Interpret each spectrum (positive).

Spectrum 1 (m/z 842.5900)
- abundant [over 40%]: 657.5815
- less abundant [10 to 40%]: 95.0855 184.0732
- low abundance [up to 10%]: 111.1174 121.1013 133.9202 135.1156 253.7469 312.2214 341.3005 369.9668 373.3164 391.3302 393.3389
Level 3: PS 40:3 | C46H84NO10P | [M+H]+. Eluted at 177 s.
Fragment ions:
  657.5815: C43H77O4+
  121.1013: C9H13+
  111.1174: C8H15+
  95.0855: C7H11+

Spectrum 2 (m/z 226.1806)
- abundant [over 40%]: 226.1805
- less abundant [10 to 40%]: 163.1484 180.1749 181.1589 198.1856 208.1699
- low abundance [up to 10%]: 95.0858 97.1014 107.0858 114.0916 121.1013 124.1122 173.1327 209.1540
Ion formula C13H24NO2+; adduct and structure open. (p = 1.00). Eluted at 234 s.
Fragment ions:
  226.1805: precursor
  209.1540: C13H21O2+ (NH3 lost)
  208.1699: C13H22NO+ (H2O lost)
  198.1856: C12H24NO+ (CO lost)
  181.1589: C12H21O+ (CH3NO lost)
  180.1749: C12H22N+ (CH2O2 lost)
  173.1327: C13H17+ (2 H2O + NH3 lost)
  163.1484: C12H19+ (CH5NO2 lost)
  124.1122: C8H14N+
  121.1013: C9H13+
  114.0916: C6H12NO+
  107.0858: C8H11+
  97.1014: C7H13+
  95.0858: C7H11+

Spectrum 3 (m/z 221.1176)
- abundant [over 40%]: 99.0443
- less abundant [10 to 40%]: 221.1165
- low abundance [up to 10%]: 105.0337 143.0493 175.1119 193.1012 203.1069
Ion formula C13H17O3+; adduct and structure open. (p = 1.00). Eluted at 388 s.
Fragment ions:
  221.1165: precursor
  203.1069: C13H15O2+ (H2O lost)
  175.1119: C12H15O+ (CH2O2 lost)
  105.0337: C7H5O+
  99.0443: C5H7O2+

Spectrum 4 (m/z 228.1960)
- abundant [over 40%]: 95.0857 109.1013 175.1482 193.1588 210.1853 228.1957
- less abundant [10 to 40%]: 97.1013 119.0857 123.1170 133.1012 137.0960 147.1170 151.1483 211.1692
Ion formula C13H26NO2+; adduct and structure open. (p = 1.00). Eluted at 418 s.
Fragment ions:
  228.1957: precursor
  211.1692: C13H23O2+ (NH3 lost)
  210.1853: C13H24NO+ (H2O lost)
  193.1588: C13H21O+ (H2O + NH3 lost)
  175.1482: C13H19+ (2 H2O + NH3 lost)
  151.1483: C11H19+ (C2H7NO2 lost)
  147.1170: C11H15+ (C2H11NO2 lost)
  133.1012: C10H13+ (C3H13NO2 lost)
  123.1170: C9H15+
  119.0857: C9H11+
  109.1013: C8H13+
  97.1013: C7H13+
  95.0857: C7H11+

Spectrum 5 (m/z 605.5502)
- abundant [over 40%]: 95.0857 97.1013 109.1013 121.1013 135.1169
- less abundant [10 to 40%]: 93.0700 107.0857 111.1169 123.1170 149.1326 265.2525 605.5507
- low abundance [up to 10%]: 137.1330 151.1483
C39H73O4+; most likely C39H74O5 as [M+H-H2O]+. No structure assigned. Likely class: Glycerolipids. (p = 0.94). Eluted at 434 s.
Fragment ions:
  605.5507: precursor
  265.2525: C18H33O+
  151.1483: C11H19+
  149.1326: C11H17+
  137.1330: C10H17+
  135.1169: C10H15+
  123.1170: C9H15+
  121.1013: C9H13+
  111.1169: C8H15+
  109.1013: C8H13+
  107.0857: C8H11+
  97.1013: C7H13+
  95.0857: C7H11+
  93.0700: C7H9+

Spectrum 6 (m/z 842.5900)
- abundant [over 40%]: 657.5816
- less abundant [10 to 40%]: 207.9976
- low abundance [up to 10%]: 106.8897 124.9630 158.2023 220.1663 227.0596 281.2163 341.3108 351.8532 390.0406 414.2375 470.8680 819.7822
Fragments are those of a phosphatidylserine. Mass fits PS 40:3, C46H84NO10P, as [M+H]+. Eluted at 441 s.
Fragment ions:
  657.5816: C43H77O4+
  124.9630: CH2O5P+

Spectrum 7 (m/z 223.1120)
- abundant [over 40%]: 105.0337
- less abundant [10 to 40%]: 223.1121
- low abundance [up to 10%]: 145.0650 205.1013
C16H15O+; most likely C16H14O as [M+H]+. No structure assigned. (p = 0.88). Eluted at 461 s.
Fragment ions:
  223.1121: precursor
  205.1013: C16H13+ (H2O lost)
  145.0650: C10H9O+ (C6H6 lost)
  105.0337: C7H5O+

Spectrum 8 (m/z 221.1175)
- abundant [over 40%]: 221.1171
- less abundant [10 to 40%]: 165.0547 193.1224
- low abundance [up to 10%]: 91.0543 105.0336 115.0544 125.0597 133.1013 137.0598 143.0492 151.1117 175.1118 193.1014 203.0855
Ion formula C13H17O3+; adduct and structure open. (p = 0.99). Eluted at 705 s.
Fragment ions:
  221.1171: precursor
  193.1224: C12H17O2+ (CO lost)
  175.1118: C12H15O+ (CH2O2 lost)
  165.0547: C9H9O3+ (C4H8 lost)
  151.1117: C10H15O+ (C3H2O2 lost)
  143.0492: C10H7O+ (C3H10O2 lost)
  137.0598: C8H9O2+ (C5H8O lost)
  133.1013: C10H13+ (C3H4O3 lost)
  125.0597: C7H9O2+ (C6H8O lost)
  115.0544: C9H7+
  105.0336: C7H5O+
  91.0543: C7H7+

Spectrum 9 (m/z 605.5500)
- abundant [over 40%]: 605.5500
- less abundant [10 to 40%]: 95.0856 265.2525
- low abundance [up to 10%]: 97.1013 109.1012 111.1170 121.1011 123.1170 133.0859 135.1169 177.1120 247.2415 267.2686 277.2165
C39H73O4+; most likely C39H74O5 as [M+H-H2O]+. No structure assigned. Likely class: Glycerolipids. (p = 0.91). Eluted at 785 s.
Fragment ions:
  605.5500: precursor
  277.2165: C18H29O2+
  267.2686: C18H35O+
  265.2525: C18H33O+
  247.2415: C18H31+
  135.1169: C10H15+
  123.1170: C9H15+
  121.1011: C9H13+
  111.1170: C8H15+
  109.1012: C8H13+
  97.1013: C7H13+
  95.0856: C7H11+

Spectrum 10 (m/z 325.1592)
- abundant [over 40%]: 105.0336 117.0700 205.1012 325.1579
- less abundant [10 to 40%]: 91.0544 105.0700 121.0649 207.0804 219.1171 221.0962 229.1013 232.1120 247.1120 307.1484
Ion formula C24H21O+; adduct and structure open. (p = 0.95). Eluted at 934 s.
Fragment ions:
  325.1579: precursor
  307.1484: C24H19+ (H2O lost)
  247.1120: C18H15O+ (C6H6 lost)
  229.1013: C18H13+ (C6H8O lost)
  221.0962: C16H13O+
  219.1171: C17H15+
  207.0804: C15H11O+
  205.1012: C16H13+
  121.0649: C8H9O+
  117.0700: C9H9+
  105.0700: C8H9+
  105.0336: C7H5O+
  91.0544: C7H7+

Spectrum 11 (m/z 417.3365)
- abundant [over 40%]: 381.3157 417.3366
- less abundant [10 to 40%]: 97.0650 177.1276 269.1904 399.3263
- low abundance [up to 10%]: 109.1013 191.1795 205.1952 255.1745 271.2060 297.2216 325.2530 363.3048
C27H45O3+; most likely C27H44O3 as [M+H]+. No structure assigned. Likely class: Steroids and steroid derivatives. (p = 0.76). Eluted at 949 s.
Fragment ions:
  417.3366: precursor
  399.3263: C27H43O2+ (H2O lost)
  381.3157: C27H41O+ (2 H2O lost)
  363.3048: C27H39+ (3 H2O lost)
  271.2060: C19H27O+
  205.1952: C15H25+
  191.1795: C14H23+
  177.1276: C12H17O+
  109.1013: C8H13+
  97.0650: C6H9O+

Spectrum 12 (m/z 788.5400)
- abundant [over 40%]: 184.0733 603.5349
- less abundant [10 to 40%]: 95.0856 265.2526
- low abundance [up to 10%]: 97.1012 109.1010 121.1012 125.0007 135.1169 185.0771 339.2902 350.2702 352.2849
Lipid: PS 36:2 (C42H78NO10P, [M+H]+). Eluted at 973 s.
Fragment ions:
  603.5349: C39H71O4+
  352.2849: C21H38NO3+
  339.2902: C21H39O3+
  265.2526: C18H33O+
  135.1169: C10H15+
  121.1012: C9H13+
  109.1010: C8H13+
  95.0856: C7H11+

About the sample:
Source: Homo sapiens
Acquired on: LTQ Orbitrap Velos
Treatment: icMERS-CoV infection
Time: 12 h
Material: primary human airway epithelial cells
Extract: MPLEx chloroform/methanol, lipid phase
Method: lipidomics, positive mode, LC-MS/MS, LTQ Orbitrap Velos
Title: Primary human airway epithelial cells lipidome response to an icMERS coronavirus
